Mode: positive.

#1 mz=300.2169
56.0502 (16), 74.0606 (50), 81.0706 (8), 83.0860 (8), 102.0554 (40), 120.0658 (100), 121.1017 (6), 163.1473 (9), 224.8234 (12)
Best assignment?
Composition C16H30NO4+; not identified further. Class: Carboxylic acids and derivatives. Confidence 1.00. Elutes at 5.0 min.
Assigned peaks: m/z 163.1473 C12H19+ | m/z 121.1017 C9H13+ | m/z 120.0658 C4H10NO3+ | m/z 102.0554 C4H8NO2+ | m/z 83.0860 C6H11+ | m/z 81.0706 C6H9+ | m/z 74.0606 C3H8NO+ | m/z 56.0502 C3H6N+

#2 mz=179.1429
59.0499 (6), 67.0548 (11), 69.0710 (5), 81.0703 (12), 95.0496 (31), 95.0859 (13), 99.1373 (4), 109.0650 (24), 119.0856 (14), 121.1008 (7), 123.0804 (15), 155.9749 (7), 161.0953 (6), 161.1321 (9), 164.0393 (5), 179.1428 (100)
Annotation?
Composition C12H19O+; not identified further. Confidence 1.00. Elutes at 5.0 min.
Assigned peaks: m/z 179.1428 C12H19O+ (precursor) | m/z 161.1321 C12H17+ (H2O lost) | m/z 123.0804 C8H11O+ (C4H8 lost) | m/z 121.1008 C9H13+ (C3H6O lost) | m/z 119.0856 C9H11+ (C3H8O lost) | m/z 109.0650 C7H9O+ (C5H10 lost) | m/z 95.0859 C7H11+ (C5H8O lost) | m/z 95.0496 C6H7O+ (C6H12 lost) | m/z 81.0703 C6H9+ (C6H10O lost) | m/z 67.0548 C5H7+ | m/z 59.0499 C3H7O+

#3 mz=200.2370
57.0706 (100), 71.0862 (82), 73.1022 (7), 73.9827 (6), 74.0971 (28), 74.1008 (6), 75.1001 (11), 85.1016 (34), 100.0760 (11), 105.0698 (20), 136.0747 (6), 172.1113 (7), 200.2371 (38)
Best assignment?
Composition C13H30N+; not identified further. Confidence 1.00. Elutes at 5.1 min.
Assigned peaks: m/z 200.2371 C13H30N+ (precursor) | m/z 85.1016 C6H13+ | m/z 74.0971 C4H12N+ | m/z 73.1022 C5H13+ | m/z 71.0862 C5H11+ | m/z 57.0706 C4H9+

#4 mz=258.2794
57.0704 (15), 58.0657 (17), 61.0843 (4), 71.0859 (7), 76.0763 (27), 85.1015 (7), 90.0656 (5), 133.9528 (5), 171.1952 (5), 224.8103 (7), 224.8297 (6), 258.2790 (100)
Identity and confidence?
Likely formula C16H35NO ([M+H]+, ion C16H36NO+). Confidence 0.96. Elutes at 5.2 min.
Assigned peaks: m/z 258.2790 C16H36NO+ (precursor) | m/z 85.1015 C6H13+ | m/z 76.0763 C3H10NO+ | m/z 71.0859 C5H11+ | m/z 58.0657 C3H8N+ | m/z 57.0704 C4H9+

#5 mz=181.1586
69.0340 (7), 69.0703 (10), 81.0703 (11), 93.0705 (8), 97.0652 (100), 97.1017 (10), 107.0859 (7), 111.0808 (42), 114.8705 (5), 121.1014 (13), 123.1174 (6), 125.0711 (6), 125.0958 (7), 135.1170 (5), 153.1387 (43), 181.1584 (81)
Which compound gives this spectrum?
Composition C12H21O+; not identified further. Class: Organooxygen compounds. Confidence 1.00. Elutes at 5.2 min.
Assigned peaks: m/z 181.1584 C12H21O+ (precursor) | m/z 135.1170 C10H15+ (C2H6O lost) | m/z 125.0958 C8H13O+ (C4H8 lost) | m/z 123.1174 C9H15+ (C3H6O lost) | m/z 121.1014 C9H13+ (C3H8O lost) | m/z 111.0808 C7H11O+ (C5H10 lost) | m/z 107.0859 C8H11+ (C4H10O lost) | m/z 97.1017 C7H13+ (C5H8O lost) | m/z 97.0652 C6H9O+ (C6H12 lost) | m/z 93.0705 C7H9+ (C5H12O lost) | m/z 81.0703 C6H9+ | m/z 69.0703 C5H9+ | m/z 69.0340 C4H5O+

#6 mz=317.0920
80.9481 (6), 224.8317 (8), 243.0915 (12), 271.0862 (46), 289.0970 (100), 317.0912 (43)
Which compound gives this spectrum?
Likely formula C19H12N2O3 ([M+H]+, ion C19H13N2O3+). Confidence 0.99. Elutes at 5.2 min.
Possible structures for C19H12N2O3 [M+H]+ (probability): 1-benzoyl-9H-pyrido[3,4-b]indole-3-carboxylic acid, O=C(O)c1cc2c([nH]c3ccccc32)c(C(=O)c2ccccc2)n1: 0.44 | O=Cc1c2[nH]c3ccc(O)cc3c2cc2[nH]c3ccc(O)cc3c12: 0.07 | O=Cc1c2[nH]c3ccc(O)cc3c2cc2[nH]c3c(O)cccc3c12: 0.07 | O=Cc1c2[nH]c3c(O)cccc3c2cc2[nH]c3ccc(O)cc3c12: 0.05 | not listed: 0.37
Assigned peaks: m/z 317.0912 C19H13N2O3+ (precursor) | m/z 289.0970 C18H13N2O2+ (CO lost) | m/z 271.0862 C18H11N2O+ (CH2O2 lost) | m/z 243.0915 C17H11N2+ (C2H2O3 lost)

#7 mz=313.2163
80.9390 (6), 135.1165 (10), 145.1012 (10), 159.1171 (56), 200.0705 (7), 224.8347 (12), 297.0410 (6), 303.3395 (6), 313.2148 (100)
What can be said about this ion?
Composition C21H29O2+; not identified further. Confidence 1.00. Elutes at 5.2 min.
Assigned peaks: m/z 313.2148 C21H29O2+ (precursor) | m/z 159.1171 C12H15+ | m/z 145.1012 C11H13+ | m/z 135.1165 C10H15+

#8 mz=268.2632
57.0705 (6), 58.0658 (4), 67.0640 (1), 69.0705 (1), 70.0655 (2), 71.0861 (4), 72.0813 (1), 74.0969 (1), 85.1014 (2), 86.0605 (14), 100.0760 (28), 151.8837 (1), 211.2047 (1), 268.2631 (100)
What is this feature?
Composition C17H34NO+; not identified further. Confidence 1.00. Elutes at 5.2 min.
Assigned peaks: m/z 268.2631 C17H34NO+ (precursor) | m/z 100.0760 C5H10NO+ | m/z 86.0605 C4H8NO+ | m/z 85.1014 C6H13+ | m/z 71.0861 C5H11+ | m/z 70.0655 C4H8N+ | m/z 58.0658 C3H8N+ | m/z 57.0705 C4H9+

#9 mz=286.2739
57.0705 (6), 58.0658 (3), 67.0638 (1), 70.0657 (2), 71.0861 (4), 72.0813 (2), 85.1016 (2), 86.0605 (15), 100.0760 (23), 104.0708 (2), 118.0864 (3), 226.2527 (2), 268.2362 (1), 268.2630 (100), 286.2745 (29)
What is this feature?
Likely formula C17H35NO2 ([M+H]+, ion C17H36NO2+). Confidence 0.90. Elutes at 5.2 min.
Assigned peaks: m/z 286.2745 C17H36NO2+ (precursor) | m/z 268.2630 C17H34NO+ (H2O lost) | m/z 100.0760 C5H10NO+ | m/z 86.0605 C4H8NO+ | m/z 57.0705 C4H9+

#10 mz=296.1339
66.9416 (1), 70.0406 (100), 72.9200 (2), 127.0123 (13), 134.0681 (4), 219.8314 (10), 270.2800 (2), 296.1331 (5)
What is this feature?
Unknown. Elutes at 5.2 min.

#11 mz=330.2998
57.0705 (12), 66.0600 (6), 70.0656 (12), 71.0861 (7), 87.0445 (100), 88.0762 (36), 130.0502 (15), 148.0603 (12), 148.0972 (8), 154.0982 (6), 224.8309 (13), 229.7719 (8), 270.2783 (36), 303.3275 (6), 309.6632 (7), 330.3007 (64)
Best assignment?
Composition C19H40NO3+; not identified further. Confidence 0.98. Elutes at 5.2 min.
Possible structures for C19H39NO3 [M+H]+ (probability): CCCCCCCCCCCCCN(CCO)CCOC(C)=O (in silico): 0.14 | not listed: 0.86
Assigned peaks: m/z 330.3007 C19H40NO3+ (precursor) | m/z 148.0972 C6H14NO3+ | m/z 88.0762 C4H10NO+ | m/z 87.0445 C4H7O2+ | m/z 71.0861 C5H11+ | m/z 70.0656 C4H8N+ | m/z 57.0705 C4H9+

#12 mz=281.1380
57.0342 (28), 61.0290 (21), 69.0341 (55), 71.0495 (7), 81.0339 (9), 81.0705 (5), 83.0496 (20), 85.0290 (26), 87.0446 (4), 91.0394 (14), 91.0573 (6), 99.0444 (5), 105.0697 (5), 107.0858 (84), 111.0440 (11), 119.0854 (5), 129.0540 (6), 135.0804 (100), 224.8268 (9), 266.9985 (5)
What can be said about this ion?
Composition C15H21O5+; not identified further. Confidence 1.00. Elutes at 5.3 min.
Possible structures for C15H22O6 [M+H-H2O]+ (probability): Cc1ccc(C2OC(CO)C(O)C(C(O)CO)O2)cc1C: 0.27 | Cc1ccc(C2OCC(O)C(C(O)C(O)CO)O2)cc1C: 0.09 | Cc1ccc(C2OCC(O)C(C(O)C(O)CO)O2)c(C)c1: 0.07 | not listed: 0.57
Assigned peaks: m/z 135.0804 C9H11O+ | m/z 129.0540 C6H9O3+ | m/z 119.0854 C9H11+ | m/z 111.0440 C6H7O2+ | m/z 107.0858 C8H11+ | m/z 105.0697 C8H9+ | m/z 99.0444 C5H7O2+ | m/z 91.0394 C3H7O3+ | m/z 87.0446 C4H7O2+ | m/z 85.0290 C4H5O2+ | m/z 83.0496 C5H7O+ | m/z 81.0705 C6H9+ | m/z 81.0339 C5H5O+ | m/z 71.0495 C4H7O+ | m/z 69.0341 C4H5O+ | m/z 61.0290 C2H5O2+ | m/z 57.0342 C3H5O+

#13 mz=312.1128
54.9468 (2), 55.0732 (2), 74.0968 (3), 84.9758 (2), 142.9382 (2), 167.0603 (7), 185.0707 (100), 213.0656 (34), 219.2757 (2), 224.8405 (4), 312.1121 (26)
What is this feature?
Likely formula C20H13N3O ([M+H]+, ion C20H14N3O+). Confidence 0.99. Elutes at 5.3 min.
Possible structures for C20H13N3O [M+H]+ (probability): (1H-Indol-3-yl)(9H-pyrido[3,4-b]indol-1-yl)methanone, O=C(c1c[nH]c2ccccc12)c1nccc2c1[nH]c1ccccc12: 0.16 | Marinoquinoline F, O=C(c1c[nH]c2ccccc12)c1nc2ccccc2c2cc[nH]c12: 0.10 | not listed: 0.74
Assigned peaks: m/z 312.1121 C20H14N3O+ (precursor) | m/z 185.0707 C11H9N2O+ | m/z 167.0603 C11H7N2+

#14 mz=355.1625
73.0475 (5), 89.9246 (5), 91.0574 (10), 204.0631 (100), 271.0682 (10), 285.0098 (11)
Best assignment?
C18H24N2O4, seen as [M+Na]+; assigned to Isoxaben, CCC(C)(CC)c1cc(NC(=O)c2c(OC)cccc2OC)on1. Class: Benzene and substituted derivatives. Confidence 0.91. Elutes at 5.3 min.
Possible structures for C18H24N2O4 [M+Na]+ (probability): Isoxaben, CCC(C)(CC)c1cc(NC(=O)c2c(OC)cccc2OC)on1: 0.91 | not listed: 0.09
Assigned peaks: m/z 204.0631 C9H11NNaO3+

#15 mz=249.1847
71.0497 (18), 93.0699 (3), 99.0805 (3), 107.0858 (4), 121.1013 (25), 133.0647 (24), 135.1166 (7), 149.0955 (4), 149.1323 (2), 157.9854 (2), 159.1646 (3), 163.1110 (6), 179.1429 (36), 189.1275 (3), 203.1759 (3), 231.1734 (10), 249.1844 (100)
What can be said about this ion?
Composition C16H25O2+; not identified further. Confidence 1.00. Elutes at 5.4 min.
Assigned peaks: m/z 249.1844 C16H25O2+ (precursor) | m/z 189.1275 C13H17O+ (C3H8O lost) | m/z 179.1429 C12H19O+ (C4H6O lost) | m/z 163.1110 C11H15O+ (C5H10O lost) | m/z 149.1323 C11H17+ | m/z 149.0955 C10H13O+ | m/z 135.1166 C10H15+ | m/z 133.0647 C9H9O+ | m/z 121.1013 C9H13+ | m/z 107.0858 C8H11+ | m/z 99.0805 C6H11O+ | m/z 93.0699 C7H9+ | m/z 71.0497 C4H7O+

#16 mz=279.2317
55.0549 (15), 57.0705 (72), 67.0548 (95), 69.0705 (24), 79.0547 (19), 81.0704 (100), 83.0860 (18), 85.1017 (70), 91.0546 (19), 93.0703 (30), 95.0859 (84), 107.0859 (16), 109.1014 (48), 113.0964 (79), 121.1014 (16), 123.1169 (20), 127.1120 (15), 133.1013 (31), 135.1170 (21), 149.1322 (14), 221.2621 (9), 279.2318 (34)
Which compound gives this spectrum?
Composition C18H31O2+; not identified further. Class: Fatty Acyls. Confidence 1.00. Elutes at 5.4 min.
Assigned peaks: m/z 279.2318 C18H31O2+ (precursor) | m/z 149.1322 C11H17+ | m/z 135.1170 C10H15+ | m/z 133.1013 C10H13+ | m/z 127.1120 C8H15O+ | m/z 123.1169 C9H15+ | m/z 121.1014 C9H13+ | m/z 113.0964 C7H13O+ | m/z 109.1014 C8H13+ | m/z 107.0859 C8H11+ | m/z 95.0859 C7H11+ | m/z 93.0703 C7H9+ | m/z 91.0546 C7H7+ | m/z 85.1017 C6H13+ | m/z 83.0860 C6H11+ | m/z 81.0704 C6H9+ | m/z 79.0547 C6H7+ | m/z 69.0705 C5H9+ | m/z 67.0548 C5H7+ | m/z 57.0705 C4H9+ | m/z 55.0549 C4H7+

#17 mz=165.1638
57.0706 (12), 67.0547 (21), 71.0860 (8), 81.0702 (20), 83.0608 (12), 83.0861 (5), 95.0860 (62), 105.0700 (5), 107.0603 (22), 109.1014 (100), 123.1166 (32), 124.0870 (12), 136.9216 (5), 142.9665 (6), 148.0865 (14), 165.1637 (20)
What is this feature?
Composition C12H21+; not identified further. Confidence 1.00. Elutes at 5.5 min.
Possible structures for C12H22O [M+H-H2O]+ (probability): Geosmin, CC1CCCC2(C)CCCCC12O: 0.24 | 2,4,8-trimethylnona-2,7-dien-4-ol, CC(C)=CCCC(C)(O)C=C(C)C: 0.10 | 3,7-dimethyldeca-1,6-dien-3-ol, C=CC(C)(O)CCC=C(C)CCC: 0.05 | not listed: 0.61
Assigned peaks: m/z 165.1637 C12H21+ (precursor) | m/z 123.1166 C9H15+ (C3H6 lost) | m/z 109.1014 C8H13+ (C4H8 lost) | m/z 95.0860 C7H11+ (C5H10 lost) | m/z 83.0861 C6H11+ (C6H10 lost) | m/z 81.0702 C6H9+ (C6H12 lost) | m/z 71.0860 C5H11+ (C7H10 lost) | m/z 67.0547 C5H7+ (C7H14 lost) | m/z 57.0706 C4H9+

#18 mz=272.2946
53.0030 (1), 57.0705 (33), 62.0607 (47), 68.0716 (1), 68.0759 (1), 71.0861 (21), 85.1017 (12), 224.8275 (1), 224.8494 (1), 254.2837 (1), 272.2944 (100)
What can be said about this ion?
Likely formula C17H37NO ([M+H]+, ion C17H38NO+). Confidence 0.99. Elutes at 5.5 min.
Possible structures for C17H37NO [M+H]+ (probability): CCCCCCCCCCCCCC(C)NCCO (in silico): 0.12 | 2-pentadecoxyethanamine, CCCCCCCCCCCCCCCOCCN: 0.10 | not listed: 0.78
Assigned peaks: m/z 272.2944 C17H38NO+ (precursor) | m/z 85.1017 C6H13+ | m/z 71.0861 C5H11+ | m/z 62.0607 C2H8NO+ | m/z 57.0705 C4H9+

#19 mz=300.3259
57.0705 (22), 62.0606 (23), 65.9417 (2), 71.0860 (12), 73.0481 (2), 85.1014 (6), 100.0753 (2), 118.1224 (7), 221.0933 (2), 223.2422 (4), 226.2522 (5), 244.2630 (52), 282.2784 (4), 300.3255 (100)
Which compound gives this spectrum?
Likely formula C19H41NO ([M+H]+, ion C19H42NO+). Confidence 0.95. Elutes at 5.5 min.
Assigned peaks: m/z 300.3255 C19H42NO+ (precursor) | m/z 244.2630 C15H34NO+ (C4H8 lost) | m/z 226.2522 C15H32N+ (C4H10O lost) | m/z 223.2422 C16H31+ (C3H11NO lost) | m/z 118.1224 C6H16NO+ | m/z 85.1014 C6H13+ | m/z 71.0860 C5H11+ | m/z 62.0606 C2H8NO+ | m/z 57.0705 C4H9+

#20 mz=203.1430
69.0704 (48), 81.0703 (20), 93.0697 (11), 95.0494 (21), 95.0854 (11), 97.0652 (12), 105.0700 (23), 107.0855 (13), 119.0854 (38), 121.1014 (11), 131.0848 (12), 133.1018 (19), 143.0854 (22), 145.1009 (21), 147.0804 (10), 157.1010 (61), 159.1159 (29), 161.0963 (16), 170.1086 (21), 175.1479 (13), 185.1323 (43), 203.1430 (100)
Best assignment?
Composition C14H19O+; not identified further. Confidence 1.00. Elutes at 5.5 min.
Assigned peaks: m/z 203.1430 C14H19O+ (precursor) | m/z 185.1323 C14H17+ (H2O lost) | m/z 175.1479 C13H19+ (CO lost) | m/z 170.1086 C13H14+• | m/z 161.0963 C11H13O+ (C3H6 lost) | m/z 157.1010 C12H13+ (C2H6O lost) | m/z 147.0804 C10H11O+ (C4H8 lost) | m/z 145.1009 C11H13+ (C3H6O lost) | m/z 143.0854 C11H11+ (C3H8O lost) | m/z 133.1018 C10H13+ (C4H6O lost) | m/z 131.0848 C10H11+ (C4H8O lost) | m/z 121.1014 C9H13+ (C5H6O lost) | m/z 119.0854 C9H11+ (C5H8O lost) | m/z 107.0855 C8H11+ (C6H8O lost) | m/z 105.0700 C8H9+ (C6H10O lost) | m/z 97.0652 C6H9O+ | m/z 95.0854 C7H11+ | m/z 95.0494 C6H7O+ | m/z 93.0697 C7H9+ | m/z 81.0703 C6H9+ | m/z 69.0704 C5H9+

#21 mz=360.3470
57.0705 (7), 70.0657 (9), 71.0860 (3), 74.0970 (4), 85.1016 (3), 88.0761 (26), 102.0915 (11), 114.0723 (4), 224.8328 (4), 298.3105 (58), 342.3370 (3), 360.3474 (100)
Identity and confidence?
Likely formula C21H45NO3 ([M+H]+, ion C21H46NO3+). Class: Organonitrogen compounds. Confidence 0.98. Elutes at 5.5 min.
Possible structures for C21H45NO3 [M+H]+ (probability): CCCCCCCCCCCCCCCN(CCO)CCOCCO (in silico): 0.22 | not listed: 0.78
Assigned peaks: m/z 360.3474 C21H46NO3+ (precursor) | m/z 342.3370 C21H44NO2+ (H2O lost) | m/z 298.3105 C19H40NO+ (C2H6O2 lost) | m/z 102.0915 C5H12NO+ | m/z 88.0761 C4H10NO+ | m/z 85.1016 C6H13+ | m/z 74.0970 C4H12N+ | m/z 71.0860 C5H11+ | m/z 70.0657 C4H8N+ | m/z 57.0705 C4H9+

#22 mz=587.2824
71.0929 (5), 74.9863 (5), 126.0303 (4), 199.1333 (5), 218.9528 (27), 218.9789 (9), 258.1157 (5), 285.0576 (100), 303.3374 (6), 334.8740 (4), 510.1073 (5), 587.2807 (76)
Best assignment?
Composition C30H44NaO10+; not identified further. Class: Prenol lipids. Confidence 0.92. Elutes at 5.5 min.
Assigned peaks: m/z 587.2807 C30H44NaO10+ (precursor) | m/z 285.0576 C10H14NaO8+ | m/z 199.1333 C11H19O3+

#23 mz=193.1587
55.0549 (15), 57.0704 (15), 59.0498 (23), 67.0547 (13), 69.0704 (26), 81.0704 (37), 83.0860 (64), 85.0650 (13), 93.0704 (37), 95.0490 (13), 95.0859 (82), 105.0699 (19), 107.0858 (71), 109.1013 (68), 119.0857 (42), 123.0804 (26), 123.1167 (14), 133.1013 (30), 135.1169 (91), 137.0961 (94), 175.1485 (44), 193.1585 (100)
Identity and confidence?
Likely formula C13H20O ([M+H]+, ion C13H21O+). Confidence 0.80. Elutes at 5.6 min.
Possible structures for C13H20O [M+H]+ (probability): beta-ionone, CC(=O)C=CC1=C(C)CCCC1(C)C: 0.29 | 2-methyl-3-(2,6,6-trimethylcyclohex-2-en-1-yl)prop-2-enal, CC(C=O)=CC1C(C)=CCCC1(C)C: 0.04 | 3a,6-dimethyl-6a-propan-2-yl-3,4-dihydro-1H-pentalen-2-one, CC1=CCC2(C)CC(=O)CC12C(C)C: 0.04 | CC(C)=C1CCC2(C)CC(=O)CC12C: 0.03 | not listed: 0.60
Assigned peaks: m/z 193.1585 C13H21O+ (precursor) | m/z 175.1485 C13H19+ (H2O lost) | m/z 137.0961 C9H13O+ (C4H8 lost) | m/z 135.1169 C10H15+ (C3H6O lost) | m/z 133.1013 C10H13+ (C3H8O lost) | m/z 123.1167 C9H15+ (C4H6O lost) | m/z 123.0804 C8H11O+ (C5H10 lost) | m/z 119.0857 C9H11+ (C4H10O lost) | m/z 109.1013 C8H13+ (C5H8O lost) | m/z 107.0858 C8H11+ (C5H10O lost) | m/z 105.0699 C8H9+ (C5H12O lost) | m/z 95.0859 C7H11+ (C6H10O lost) | m/z 95.0490 C6H7O+ (C7H14 lost) | m/z 93.0704 C7H9+ | m/z 85.0650 C5H9O+ | m/z 83.0860 C6H11+ | m/z 81.0704 C6H9+ | m/z 69.0704 C5H9+ | m/z 67.0547 C5H7+ | m/z 59.0498 C3H7O+ | m/z 57.0704 C4H9+ | m/z 55.0549 C4H7+

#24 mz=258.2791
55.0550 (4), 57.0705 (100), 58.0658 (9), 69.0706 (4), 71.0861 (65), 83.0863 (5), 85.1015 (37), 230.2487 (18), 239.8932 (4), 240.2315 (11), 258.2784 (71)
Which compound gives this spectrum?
Likely formula C16H35NO ([M+H]+, ion C16H36NO+). Confidence 0.97. Elutes at 5.7 min.
Assigned peaks: m/z 258.2784 C16H36NO+ (precursor) | m/z 230.2487 C14H32NO+ (C2H4 lost) | m/z 85.1015 C6H13+ | m/z 83.0863 C6H11+ | m/z 71.0861 C5H11+ | m/z 69.0706 C5H9+ | m/z 58.0658 C3H8N+ | m/z 57.0705 C4H9+ | m/z 55.0550 C4H7+

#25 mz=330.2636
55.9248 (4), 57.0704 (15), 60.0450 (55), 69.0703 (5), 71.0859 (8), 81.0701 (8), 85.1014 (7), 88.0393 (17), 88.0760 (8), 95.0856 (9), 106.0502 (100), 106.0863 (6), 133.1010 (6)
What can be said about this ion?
Likely formula C18H35NO4 ([M+H]+, ion C18H36NO4+). Class: Carboxylic acids and derivatives. Confidence 0.98. Elutes at 5.7 min.
Assigned peaks: m/z 133.1010 C10H13+ | m/z 106.0863 C4H12NO2+ | m/z 106.0502 C3H8NO3+ | m/z 95.0856 C7H11+ | m/z 88.0760 C4H10NO+ | m/z 88.0393 C3H6NO2+ | m/z 85.1014 C6H13+ | m/z 81.0701 C6H9+ | m/z 71.0859 C5H11+ | m/z 69.0703 C5H9+ | m/z 60.0450 C2H6NO+ | m/z 57.0704 C4H9+

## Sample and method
Organism: Bacillus subtilis
Instrument: Q Exactive HF
Preparation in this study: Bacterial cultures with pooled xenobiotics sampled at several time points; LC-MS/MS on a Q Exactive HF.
Time: time point 5
Method: Q Exactive HF
Project: 20220524 ChemProp2 Xenobiotic Metabolism Experiment 2
